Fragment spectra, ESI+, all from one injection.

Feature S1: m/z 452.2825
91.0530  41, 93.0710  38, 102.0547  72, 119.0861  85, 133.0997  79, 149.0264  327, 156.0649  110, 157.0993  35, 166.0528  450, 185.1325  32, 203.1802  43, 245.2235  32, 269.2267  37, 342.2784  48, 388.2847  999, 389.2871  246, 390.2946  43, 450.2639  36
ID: C25H42NO4S+; most likely C25H41NO4S as [M+H]+. No structure assigned. Class: Carboxylic acids and derivatives. RT = 403 s

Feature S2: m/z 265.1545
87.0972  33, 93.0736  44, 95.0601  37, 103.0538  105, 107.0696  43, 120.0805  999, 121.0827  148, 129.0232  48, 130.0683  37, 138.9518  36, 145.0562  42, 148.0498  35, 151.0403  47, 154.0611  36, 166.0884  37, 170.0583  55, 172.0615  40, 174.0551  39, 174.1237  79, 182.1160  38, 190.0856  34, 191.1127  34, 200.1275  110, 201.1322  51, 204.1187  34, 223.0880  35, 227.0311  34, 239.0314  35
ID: C14H21N2O3+; most likely C14H20N2O3 as [M+H]+. No structure assigned. Class: Carboxylic acids and derivatives. RT = 76 s.
Possible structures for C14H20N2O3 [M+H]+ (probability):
- 23% 2-(butylcarbamoylamino)-3-phenylpropanoic acid, CCCCNC(=O)NC(Cc1ccccc1)C(=O)O
- 5% 2-(butan-2-ylcarbamoylamino)-3-phenylpropanoic acid, CCC(C)NC(=O)NC(Cc1ccccc1)C(=O)O
- 4% Phenylalanylvaline, CC(C)C(NC(=O)C(N)Cc1ccccc1)C(=O)O
- 68% other

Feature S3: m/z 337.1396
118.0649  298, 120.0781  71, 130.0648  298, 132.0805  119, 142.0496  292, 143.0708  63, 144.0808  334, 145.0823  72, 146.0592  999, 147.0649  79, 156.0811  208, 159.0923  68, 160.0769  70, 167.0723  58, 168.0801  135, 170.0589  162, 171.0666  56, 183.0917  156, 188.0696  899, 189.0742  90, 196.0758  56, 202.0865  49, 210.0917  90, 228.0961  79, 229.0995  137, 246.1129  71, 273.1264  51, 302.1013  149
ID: Fragments: 188.0696 C11H10NO2+, 146.0592 C9H8NO+, 144.0808 C10H10N+, 142.0496 C6H8NO3+, 130.0648 C9H8N+, 118.0649 C8H8N+. C16H21N2O6+; most likely C16H20N2O6 as [M+H]+. No structure assigned. RT = 51 s.
Possible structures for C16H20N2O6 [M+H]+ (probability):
- 11% NC(Cc1cn(C2OCC(O)C(O)C2O)c2ccccc12)C(=O)O
- 9% NC(Cc1cn(C2OC(CO)C(O)C2O)c2ccccc12)C(=O)O (in silico)
- 8% O=C(O)C1Cc2c([nH]c3ccccc23)C(C(O)C(O)C(O)CO)N1
- 7% NC(Cc1c(C2OCC(O)C(O)C2O)[nH]c2ccccc12)C(=O)O
- 65% other

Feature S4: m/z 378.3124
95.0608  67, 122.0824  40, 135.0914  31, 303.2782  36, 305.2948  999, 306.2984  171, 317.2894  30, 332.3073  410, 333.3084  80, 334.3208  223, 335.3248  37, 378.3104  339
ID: Main product ions: 334.3208 C21H40N3+, 305.2948 C20H37N2+. C22H40N3O2+; most likely C22H39N3O2 as [M+H]+. No structure assigned. Class: Carboxylic acids and derivatives. RT = 333 s.
Possible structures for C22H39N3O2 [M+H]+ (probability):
- 19% CCCCCCCCCCCCCCCC1NC(C(=O)O)Cc2[nH]cnc21 (in silico)
- 81% other

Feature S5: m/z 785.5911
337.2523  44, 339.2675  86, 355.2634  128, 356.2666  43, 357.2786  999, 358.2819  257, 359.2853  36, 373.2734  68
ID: Composition C48H81O8+; not identified further. Class: Steroids and steroid derivatives. RT = 358 s.
Possible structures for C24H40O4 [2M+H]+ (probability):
- 30% Deoxycholic acid, CC(CCC(=O)O)C1CCC2C3CCC4CC(O)CCC4(C)C3CC(O)C12C
- 13% ChenoDeoxyCholic acid, CC(CCC(=O)O)C1CCC2C3C(O)CC4CC(O)CCC4(C)C3CCC12C
- 5% Hyodeoxycholic acid, CC(CCC(=O)O)C1CCC2C3CC(O)C4CC(O)CCC4(C)C3CCC12C
- 4% CC(CCC(=O)O)C1CCC2C3CCC4CC(O)CCC4(C)C3C(O)CC12C
- 3% 1beta,3alpha-Dihydroxy-5beta-cholan-24-oic Acid, CC(CCC(=O)O)C1CCC2C3CCC4CC(O)CC(O)C4(C)C3CCC12C
- 45% other

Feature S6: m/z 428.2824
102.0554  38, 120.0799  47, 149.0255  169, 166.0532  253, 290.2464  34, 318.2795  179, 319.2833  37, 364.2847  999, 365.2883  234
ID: Fragments: 364.2847 C22H38NO3+, 318.2795 C21H36NO+, 166.0532 C5H12NO3S+, 120.0799 C8H10N+. C23H42NO4S+; most likely C23H41NO4S as [M+H]+. No structure assigned. Class: Carboxylic acids and derivatives. RT = 401 s

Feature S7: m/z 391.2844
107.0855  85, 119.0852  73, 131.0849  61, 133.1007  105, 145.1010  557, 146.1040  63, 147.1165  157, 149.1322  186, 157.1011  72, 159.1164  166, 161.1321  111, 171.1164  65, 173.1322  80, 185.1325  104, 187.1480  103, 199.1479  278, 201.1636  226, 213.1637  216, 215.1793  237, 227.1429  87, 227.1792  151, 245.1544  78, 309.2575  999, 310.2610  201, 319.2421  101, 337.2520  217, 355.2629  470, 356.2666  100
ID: Putatively 12-Ketolithocholic acid (C24H38O4, [M+H]+): CC(CCC(=O)O)C1CCC2C3CCC4CC(O)CCC4(C)C3CC(=O)C12C. (Steroids and steroid derivatives). RT = 339 s

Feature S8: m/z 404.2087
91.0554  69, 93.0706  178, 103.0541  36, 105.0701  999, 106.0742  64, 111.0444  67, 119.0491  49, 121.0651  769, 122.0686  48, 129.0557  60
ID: C22H30NO6+; most likely C22H26O6 as [M+NH4]+. No structure assigned. RT = 316 s.
Possible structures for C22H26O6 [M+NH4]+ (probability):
- 47% Cc1ccc(C2OC3COC(c4ccc(C)cc4)OC3C(C(O)CO)O2)cc1
- 9% Cc1ccc(C2OCC(C(O)C(O)C3COC(c4ccc(C)cc4)O3)O2)cc1
- 4% Cc1ccccc1C1OC2COC(c3ccccc3C)OC2C(C(O)CO)O1
- 3% Cc1ccc(C2OCC(C3OC(c4ccc(C)cc4)OC3C(O)CO)O2)cc1
- 37% other

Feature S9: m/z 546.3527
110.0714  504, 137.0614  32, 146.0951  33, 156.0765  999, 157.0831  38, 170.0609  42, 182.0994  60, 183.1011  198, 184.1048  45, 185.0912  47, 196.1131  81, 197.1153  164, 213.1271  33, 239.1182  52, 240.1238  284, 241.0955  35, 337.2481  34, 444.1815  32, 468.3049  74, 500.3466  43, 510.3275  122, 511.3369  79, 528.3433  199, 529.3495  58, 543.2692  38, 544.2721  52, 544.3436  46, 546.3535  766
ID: C30H48N3O6+; most likely C30H47N3O6 as [M+H]+. No structure assigned. Class: Steroids and steroid derivatives. RT = 235 s.
Possible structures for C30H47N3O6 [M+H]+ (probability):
- 27% CC(CCC(=O)O)C1CCC2C3C(O)CC4CC(NC(Cc5cnc[nH]5)C(=O)O)CCC4(C)C3CC(O)C12C
- 6% His-bMCA, CC(CCC(=O)NC(Cc1cnc[nH]1)C(=O)O)C1CCC2C3C(O)C(O)C4CC(O)CCC4(C)C3CCC12C (in silico)
- 67% other

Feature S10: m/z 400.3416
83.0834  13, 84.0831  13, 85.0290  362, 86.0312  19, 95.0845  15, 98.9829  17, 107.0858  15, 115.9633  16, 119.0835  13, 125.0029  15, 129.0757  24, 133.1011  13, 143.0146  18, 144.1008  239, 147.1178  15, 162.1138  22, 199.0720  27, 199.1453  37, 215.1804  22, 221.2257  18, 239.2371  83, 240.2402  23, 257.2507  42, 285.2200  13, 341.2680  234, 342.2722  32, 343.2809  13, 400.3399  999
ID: Fragment formulas: 341.2680 C20H37O4+, 239.2371 C16H31O+, 221.2257 C16H29+, 144.1008 C7H14NO2+, 95.0845 C7H11+, 85.0290 C4H5O2+. [M+H]+ of CAR 16:0, C23H45NO4 (rule-based lipid annotation). RT = 400 s

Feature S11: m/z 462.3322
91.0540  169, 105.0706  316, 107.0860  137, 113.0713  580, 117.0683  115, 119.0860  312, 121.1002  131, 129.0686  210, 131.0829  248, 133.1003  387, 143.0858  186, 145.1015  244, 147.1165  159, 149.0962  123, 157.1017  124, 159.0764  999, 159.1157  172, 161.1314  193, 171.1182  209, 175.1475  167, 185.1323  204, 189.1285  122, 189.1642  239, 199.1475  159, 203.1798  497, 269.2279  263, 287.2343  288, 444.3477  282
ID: C26H44N3O4+; most likely C26H43N3O4 as [M+H]+. No structure assigned. Class: Carboxylic acids and derivatives. RT = 398 s

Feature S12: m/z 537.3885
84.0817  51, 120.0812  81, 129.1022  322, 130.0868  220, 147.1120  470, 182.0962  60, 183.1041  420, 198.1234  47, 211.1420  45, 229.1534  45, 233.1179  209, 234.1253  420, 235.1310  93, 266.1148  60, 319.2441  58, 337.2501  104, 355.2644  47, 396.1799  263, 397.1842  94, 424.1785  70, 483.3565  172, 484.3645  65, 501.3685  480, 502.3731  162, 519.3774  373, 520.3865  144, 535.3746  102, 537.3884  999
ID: Fragment formulas: 519.3774 C30H51N2O5+, 501.3685 C30H49N2O4+, 147.1120 C6H15N2O2+, 129.1022 C6H13N2O+. C30H53N2O6+; most likely C30H52N2O6 as [M+H]+. No structure assigned. Class: Steroids and steroid derivatives. RT = 235 s

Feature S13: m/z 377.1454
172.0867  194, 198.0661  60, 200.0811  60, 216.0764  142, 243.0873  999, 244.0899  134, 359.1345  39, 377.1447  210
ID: Fragment formulas: 243.0873 C12H11N4O2+, 198.0661 C11H8N3O+, 172.0867 C10H10N3+. Putatively Riboflavin (C17H20N4O6, [M+H]+): Cc1cc2nc3c(O)nc(=O)nc-3n(CC(O)C(O)C(O)CO)c2cc1C No standard was run, so an isomer is possible. Class: Organoheterocyclic compounds / Pteridines and derivatives. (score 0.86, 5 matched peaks). RT = 167 s

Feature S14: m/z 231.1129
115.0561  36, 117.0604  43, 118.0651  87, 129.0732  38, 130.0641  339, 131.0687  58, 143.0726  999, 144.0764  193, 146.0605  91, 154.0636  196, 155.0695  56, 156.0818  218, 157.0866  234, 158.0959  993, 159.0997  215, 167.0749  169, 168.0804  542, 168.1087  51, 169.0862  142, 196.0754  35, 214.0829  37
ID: Diagnostic: 130.0641 indolylmethyl (quinolinium). Putatively Tetrahydroharman-3-carboxylic acid (C13H14N2O2, [M+H]+): CC1NC(C(=O)O)Cc2c1[nH]c1ccccc21. Compound class: Alkaloids and derivatives > Harmala alkaloids. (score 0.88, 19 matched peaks). RT = 102 s

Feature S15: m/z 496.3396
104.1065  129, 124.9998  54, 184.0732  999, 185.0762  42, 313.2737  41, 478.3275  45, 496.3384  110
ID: Level 3: LPC 16:0 | C24H50NO7P | [M+H]+. Branching and the place of the chain on the backbone are not determined. RT = 392 s

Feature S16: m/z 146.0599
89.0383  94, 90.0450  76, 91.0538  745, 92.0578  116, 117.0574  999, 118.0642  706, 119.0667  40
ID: Composition C9H8NO+; not identified further. RT = 188 s

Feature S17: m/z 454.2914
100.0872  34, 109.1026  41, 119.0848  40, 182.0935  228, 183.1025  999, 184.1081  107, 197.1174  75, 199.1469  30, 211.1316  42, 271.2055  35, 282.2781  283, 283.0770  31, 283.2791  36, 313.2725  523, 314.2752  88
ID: Assigned ions: 313.2725 C19H37O3+, 282.2781 C18H36NO+, 197.1174 C11H17O3+, 182.0935 C6H17NO3P+. [M+H]+ of LPE 16:0, C21H44NO7P (rule-based lipid annotation). RT = 387 s

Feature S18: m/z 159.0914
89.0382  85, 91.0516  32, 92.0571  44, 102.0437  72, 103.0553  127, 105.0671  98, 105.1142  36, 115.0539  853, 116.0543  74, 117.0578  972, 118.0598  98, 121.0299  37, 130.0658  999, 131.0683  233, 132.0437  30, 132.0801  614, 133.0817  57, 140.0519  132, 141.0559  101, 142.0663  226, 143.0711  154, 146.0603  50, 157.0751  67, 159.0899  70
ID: C10H11N2+; most likely C10H10N2 as [M+H]+. No structure assigned. Class: Indoles and derivatives. RT = 50 s.
Possible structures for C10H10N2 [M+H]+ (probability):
- 39% 1,2,3,4-tetrahydropyrrolo[2,3-b]indole, c1ccc2c3c([nH]c2c1)NCC3
- 10% 3-(aziridin-2-yl)-1H-indole, c1ccc2c(C3CN3)c[nH]c2c1
- 6% 2-(1H-indol-3-yl)ethanimine, N=CCc1c[nH]c2ccccc12
- 45% other

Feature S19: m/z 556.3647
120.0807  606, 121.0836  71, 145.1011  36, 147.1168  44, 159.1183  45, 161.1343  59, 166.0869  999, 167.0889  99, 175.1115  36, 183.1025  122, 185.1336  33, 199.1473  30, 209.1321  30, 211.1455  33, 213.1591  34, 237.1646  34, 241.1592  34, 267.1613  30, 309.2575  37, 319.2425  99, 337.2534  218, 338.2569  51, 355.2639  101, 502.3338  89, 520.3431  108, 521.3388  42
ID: [M+H]+ of C33H49NO6: Phe-CA, CC(CCC(=O)NC(Cc1ccccc1)C(=O)O)C1CCC2C3C(O)CC4CC(O)CCC4(C)C3CC(O)C12C, or an isomer much like it. Class: Steroids and steroid derivatives. RT = 319 s.
Possible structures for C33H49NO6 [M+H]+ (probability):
- 10% Phe-CA, CC(CCC(=O)NC(Cc1ccccc1)C(=O)O)C1CCC2C3C(O)CC4CC(O)CCC4(C)C3CC(O)C12C
- 3% Phe-gMCA, CC(CCC(=O)NC(Cc1ccccc1)C(=O)O)C1CCC2C3C(O)C(O)C4CC(O)CCC4(C)C3CCC12C (in silico)
- 87% other

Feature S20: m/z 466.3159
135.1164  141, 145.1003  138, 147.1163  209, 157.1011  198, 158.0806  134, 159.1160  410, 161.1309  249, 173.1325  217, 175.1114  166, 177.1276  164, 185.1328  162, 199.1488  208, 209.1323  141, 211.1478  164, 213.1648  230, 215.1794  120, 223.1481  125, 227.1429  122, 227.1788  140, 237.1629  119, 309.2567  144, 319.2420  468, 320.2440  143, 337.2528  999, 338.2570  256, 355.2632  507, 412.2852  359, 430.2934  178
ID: Main product ions: 355.2632 C24H35O2+, 337.2528 C24H33O+, 319.2420 C24H31+. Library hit: glycohyocholic acid; C26H43NO6; [M+H]+; CC(CCC(=O)NCC(=O)O)C1CCC2C3C(O)C(O)C4CC(O)CCC4(C)C3CCC12C. (Steroids and steroid derivatives). RT = 269 s

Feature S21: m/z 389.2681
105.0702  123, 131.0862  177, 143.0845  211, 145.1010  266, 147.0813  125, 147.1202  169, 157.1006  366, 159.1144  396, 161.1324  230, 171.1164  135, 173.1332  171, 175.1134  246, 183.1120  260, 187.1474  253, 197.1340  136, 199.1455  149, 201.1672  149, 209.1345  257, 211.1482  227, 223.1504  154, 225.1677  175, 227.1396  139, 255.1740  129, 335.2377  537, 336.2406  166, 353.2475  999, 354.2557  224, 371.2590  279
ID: Composition C24H37O4+; not identified further. Class: Steroids and steroid derivatives. RT = 261 s

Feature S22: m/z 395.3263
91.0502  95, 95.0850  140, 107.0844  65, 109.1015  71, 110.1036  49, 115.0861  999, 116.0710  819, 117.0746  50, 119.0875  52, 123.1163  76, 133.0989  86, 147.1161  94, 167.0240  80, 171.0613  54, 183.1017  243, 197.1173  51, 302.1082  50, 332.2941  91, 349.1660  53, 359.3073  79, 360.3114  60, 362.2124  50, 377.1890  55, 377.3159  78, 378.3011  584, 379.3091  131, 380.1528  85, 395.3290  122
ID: C23H43N2O3+; most likely C23H42N2O3 as [M+H]+. No structure assigned. Class: Carboxylic acids and derivatives. RT = 355 s

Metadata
Source: Mus musculus
Acquired on: impact
Material: caecum tissue
Health: healthy
Extract: methanol-water (1:1)
Method: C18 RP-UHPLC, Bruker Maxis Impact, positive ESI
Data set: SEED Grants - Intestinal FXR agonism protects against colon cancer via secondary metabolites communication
